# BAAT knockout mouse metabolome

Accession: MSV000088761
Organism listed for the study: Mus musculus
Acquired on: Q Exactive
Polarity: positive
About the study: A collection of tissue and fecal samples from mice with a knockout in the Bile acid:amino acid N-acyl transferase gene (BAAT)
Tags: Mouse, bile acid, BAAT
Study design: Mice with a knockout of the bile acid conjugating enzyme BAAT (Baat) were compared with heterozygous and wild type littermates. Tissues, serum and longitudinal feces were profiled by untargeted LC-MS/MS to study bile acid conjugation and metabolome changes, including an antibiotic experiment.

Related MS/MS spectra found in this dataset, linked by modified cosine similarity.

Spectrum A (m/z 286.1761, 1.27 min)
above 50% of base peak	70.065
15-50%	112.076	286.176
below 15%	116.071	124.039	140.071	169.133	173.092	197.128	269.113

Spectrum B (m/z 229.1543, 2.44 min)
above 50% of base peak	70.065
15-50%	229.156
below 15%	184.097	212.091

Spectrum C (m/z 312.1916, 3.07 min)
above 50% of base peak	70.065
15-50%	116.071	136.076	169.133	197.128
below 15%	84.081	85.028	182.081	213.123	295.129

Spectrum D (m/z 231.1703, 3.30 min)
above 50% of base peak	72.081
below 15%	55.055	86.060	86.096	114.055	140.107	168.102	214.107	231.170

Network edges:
C - A: 26.015 (+C2H2)
A - B: 57.022 (+C2H3NO)
D - B: 2.016 (+H2)

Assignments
C: Diagnostic: 70.065 pyrrolinium (proline/pyrrolidine immonium). Formula C15H25N3O4, ion [M+H]+. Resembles Val-pro-pro (CC(C)C(N)C(=O)N1CCCC1C(=O)N1CCCC1C(=O)O) but not peak for peak; possibly an isomer. Class: Organic Polymers > Polypeptides.
A: C13H24N3O4+; most likely C13H23N3O4 as [M+H]+. No structure assigned. Class: Carboxylic acids and derivatives.
B: Fragment formulas: 184.097 C9H14NO3+, 70.065 C4H8N+. C11H21N2O3+; most likely C11H20N2O3 as [M+H]+. No structure assigned. Class: Carboxylic acids and derivatives. Estimated probability 0.93.
D: Assigned ions: 72.081 C4H10N+, 55.055 C4H7+. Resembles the [M+H]+ spectrum of beta-Homovaline (CC(C)C(N)CC(=O)O, m/z 132.1019); the precursor differs by +C5H9NO. (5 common, 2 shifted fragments) So [M+H]+ of C11H22N2O3. Treat the relationship as a lead only.
